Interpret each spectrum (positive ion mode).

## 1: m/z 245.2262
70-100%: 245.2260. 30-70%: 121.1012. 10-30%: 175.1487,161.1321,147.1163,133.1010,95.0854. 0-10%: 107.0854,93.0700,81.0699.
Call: Composition C18H29+; not identified further. Retention time: 443 s.
Assigned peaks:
245.2260 = C18H29+ (precursor)
175.1487 = C13H19+ loss of C5H10
161.1321 = C12H17+ loss of C6H12
147.1163 = C11H15+ loss of C7H14
133.1010 = C10H13+
121.1012 = C9H13+
107.0854 = C8H11+
95.0854 = C7H11+
93.0700 = C7H9+
81.0699 = C6H9+

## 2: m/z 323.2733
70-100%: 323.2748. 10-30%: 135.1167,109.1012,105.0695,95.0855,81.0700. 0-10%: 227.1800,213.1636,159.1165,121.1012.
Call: Composition C24H35+; not identified further. Retention time: 411 s.
Assigned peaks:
323.2748 = C24H35+ (precursor)
227.1800 = C17H23+ loss of C7H12
213.1636 = C16H21+
159.1165 = C12H15+
135.1167 = C10H15+
121.1012 = C9H13+
109.1012 = C8H13+
105.0695 = C8H9+
95.0855 = C7H11+
81.0700 = C6H9+

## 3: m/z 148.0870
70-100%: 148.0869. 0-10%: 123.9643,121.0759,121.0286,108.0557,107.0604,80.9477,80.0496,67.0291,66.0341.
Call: Composition C8H10N3+; not identified further. Retention time: 547 s.
Assigned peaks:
148.0869 = C8H10N3+ (precursor)
121.0759 = C7H9N2+ loss of HCN
108.0557 = C5H6N3+ loss of C3H4
107.0604 = C6H7N2+ loss of C2H3N
80.0496 = C5H6N+ loss of C3H4N2
67.0291 = C3H3N2+ loss of C5H7N
66.0341 = C4H4N+ loss of C4H6N2

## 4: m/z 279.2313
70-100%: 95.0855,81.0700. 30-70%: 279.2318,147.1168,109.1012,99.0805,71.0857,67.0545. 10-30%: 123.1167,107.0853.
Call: Composition C18H31O2+; not identified further. Class: Fatty Acyls. Possibly formed in the source. Retention time: 407 s.
Assigned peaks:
279.2318 = C18H31O2+ (precursor)
147.1168 = C11H15+
123.1167 = C9H15+
109.1012 = C8H13+
107.0853 = C8H11+
99.0805 = C6H11O+
95.0855 = C7H11+
81.0700 = C6H9+
71.0857 = C5H11+
67.0545 = C5H7+

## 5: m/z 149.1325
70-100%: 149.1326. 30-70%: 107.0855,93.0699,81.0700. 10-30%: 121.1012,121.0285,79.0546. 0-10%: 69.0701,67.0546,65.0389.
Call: Composition C11H17+; not identified further. Retention time: 417 s.
Assigned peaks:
149.1326 = C11H17+ (precursor)
121.1012 = C9H13+ loss of C2H4
107.0855 = C8H11+ loss of C3H6
93.0699 = C7H9+ loss of C4H8
81.0700 = C6H9+ loss of C5H8
79.0546 = C6H7+ loss of C5H10
69.0701 = C5H9+ loss of C6H8
67.0546 = C5H7+ loss of C6H10
65.0389 = C5H5+ loss of C6H12

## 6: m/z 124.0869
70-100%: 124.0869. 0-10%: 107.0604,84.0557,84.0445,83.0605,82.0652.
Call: Composition C6H10N3+; not identified further. Retention time: 553 s.
Assigned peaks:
124.0869 = C6H10N3+ (precursor)
107.0604 = C6H7N2+ loss of NH3
84.0557 = C3H6N3+ loss of C3H4
83.0605 = C4H7N2+ loss of C2H3N
82.0652 = C5H8N+ loss of CH2N2

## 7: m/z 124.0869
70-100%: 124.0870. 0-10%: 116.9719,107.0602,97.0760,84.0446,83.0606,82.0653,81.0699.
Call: Composition C6H10N3+; not identified further. Class: Diazines. Retention time: 575 s.
Assigned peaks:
124.0870 = C6H10N3+ (precursor)
107.0602 = C6H7N2+ loss of NH3
97.0760 = C5H9N2+ loss of HCN
83.0606 = C4H7N2+ loss of C2H3N
82.0653 = C5H8N+ loss of CH2N2

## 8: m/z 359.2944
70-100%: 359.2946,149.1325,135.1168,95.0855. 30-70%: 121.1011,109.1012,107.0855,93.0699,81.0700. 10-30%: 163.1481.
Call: [M+H-H2O]+, C24H40O3, CC(CCC(=O)O)C1CCC2C3CCC4CC(O)CCC4(C)C3CCC12C, Lithocholic acid [level 2]. Compound class: Steroids and steroid derivatives. Retention time: 394 s.
Assigned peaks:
359.2946 = C24H39O2+ (precursor)
163.1481 = C12H19+
149.1325 = C11H17+
135.1168 = C10H15+
121.1011 = C9H13+
109.1012 = C8H13+
107.0855 = C8H11+
95.0855 = C7H11+
93.0699 = C7H9+
81.0700 = C6H9+

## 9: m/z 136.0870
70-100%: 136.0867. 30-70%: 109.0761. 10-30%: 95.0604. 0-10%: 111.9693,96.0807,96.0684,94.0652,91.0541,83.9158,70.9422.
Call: Composition C7H10N3+; not identified further. Retention time: 514 s.
Assigned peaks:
136.0867 = C7H10N3+ (precursor)
109.0761 = C6H9N2+ loss of HCN
96.0807 = C6H10N+ loss of CN2
95.0604 = C5H7N2+ loss of C2H3N
94.0652 = C6H8N+ loss of CH2N2

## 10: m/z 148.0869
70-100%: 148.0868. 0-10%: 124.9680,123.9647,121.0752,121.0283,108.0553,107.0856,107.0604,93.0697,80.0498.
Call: Composition C8H10N3+; not identified further. Retention time: 504 s.
Assigned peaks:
148.0868 = C8H10N3+ (precursor)
121.0752 = C7H9N2+ loss of HCN
108.0553 = C5H6N3+ loss of C3H4
107.0604 = C6H7N2+ loss of C2H3N
93.0697 = C7H9+ loss of CHN3
80.0498 = C5H6N+ loss of C3H4N2

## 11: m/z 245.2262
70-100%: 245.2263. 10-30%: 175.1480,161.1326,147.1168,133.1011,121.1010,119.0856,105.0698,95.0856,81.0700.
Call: Composition C18H29+; not identified further. Retention time: 472 s.
Assigned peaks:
245.2263 = C18H29+ (precursor)
175.1480 = C13H19+ loss of C5H10
161.1326 = C12H17+ loss of C6H12
147.1168 = C11H15+ loss of C7H14
133.1011 = C10H13+
121.1010 = C9H13+
119.0856 = C9H11+
105.0698 = C8H9+
95.0856 = C7H11+
81.0700 = C6H9+

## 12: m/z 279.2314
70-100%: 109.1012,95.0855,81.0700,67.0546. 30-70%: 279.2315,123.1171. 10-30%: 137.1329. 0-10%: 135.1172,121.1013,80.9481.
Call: Composition C18H31O2+; not identified further. Class: Fatty Acyls. Retention time: 446 s.
Assigned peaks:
279.2315 = C18H31O2+ (precursor)
137.1329 = C10H17+
135.1172 = C10H15+
123.1171 = C9H15+
121.1013 = C9H13+
109.1012 = C8H13+
95.0855 = C7H11+
81.0700 = C6H9+
67.0546 = C5H7+

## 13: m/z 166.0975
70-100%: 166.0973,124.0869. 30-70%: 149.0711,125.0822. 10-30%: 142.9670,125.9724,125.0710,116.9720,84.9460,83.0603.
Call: Composition C8H12N3O+; not identified further. Retention time: 564 s.
Assigned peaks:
166.0973 = C8H12N3O+ (precursor)
149.0711 = C8H9N2O+ loss of NH3
125.0710 = C6H9N2O+ loss of C2H3N
124.0869 = C6H10N3+ loss of C2H2O
83.0603 = C4H7N2+ loss of C4H5NO

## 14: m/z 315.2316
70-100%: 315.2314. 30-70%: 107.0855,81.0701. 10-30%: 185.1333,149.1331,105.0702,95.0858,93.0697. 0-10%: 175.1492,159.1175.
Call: Likely formula C21H30O2 ([M+H]+, ion C21H31O2+). Class: Steroids and steroid derivatives. Retention time: 389 s.
Ranked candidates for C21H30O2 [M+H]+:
CC12CCC=CC1=CCC1C2CCC2(C)C(C(=O)CO)CCC12 0.25
CC12CCC3C4CCCC=C4CCC3C1CCC21CCC(=O)O1 0.05
CC12CC=CC=C1CCC1C2CCC2(C)C(CC(=O)O)CCC12 0.03
CC(=O)C1=CC=C2C3CCC4CC(O)CCC4(C)C3CCC12C (in silico) 0.03
none of these 0.64
Assigned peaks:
315.2314 = C21H31O2+ (precursor)
185.1333 = C14H17+
159.1175 = C12H15+
149.1331 = C11H17+
107.0855 = C8H11+
105.0702 = C8H9+
95.0858 = C7H11+
93.0697 = C7H9+
81.0701 = C6H9+

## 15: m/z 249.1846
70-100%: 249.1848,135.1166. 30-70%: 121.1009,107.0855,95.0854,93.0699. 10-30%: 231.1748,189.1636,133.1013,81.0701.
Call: Composition C16H25O2+; not identified further. Retention time: 405 s.
Assigned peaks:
249.1848 = C16H25O2+ (precursor)
231.1748 = C16H23O+ loss of H2O
189.1636 = C14H21+ loss of C2H4O2
135.1166 = C10H15+
133.1013 = C10H13+
121.1009 = C9H13+
107.0855 = C8H11+
95.0854 = C7H11+
93.0699 = C7H9+
81.0701 = C6H9+

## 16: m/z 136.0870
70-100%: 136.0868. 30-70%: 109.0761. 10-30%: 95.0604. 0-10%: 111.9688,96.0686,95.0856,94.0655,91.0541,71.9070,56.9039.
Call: Composition C7H10N3+; not identified further. Retention time: 479 s.
Assigned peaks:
136.0868 = C7H10N3+ (precursor)
109.0761 = C6H9N2+ loss of HCN
95.0604 = C5H7N2+ loss of C2H3N
94.0655 = C6H8N+ loss of CH2N2

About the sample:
Sample origin: Rattus norvegicus
Instrument: Q Exactive
Preparation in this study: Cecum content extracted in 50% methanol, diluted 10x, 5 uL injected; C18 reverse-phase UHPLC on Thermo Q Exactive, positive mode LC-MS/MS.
Material: cecum
Extract: 50% MeOH
Setting: site NY
Method: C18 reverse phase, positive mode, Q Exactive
Study: CMI - SEED - Cecum Metabolomics
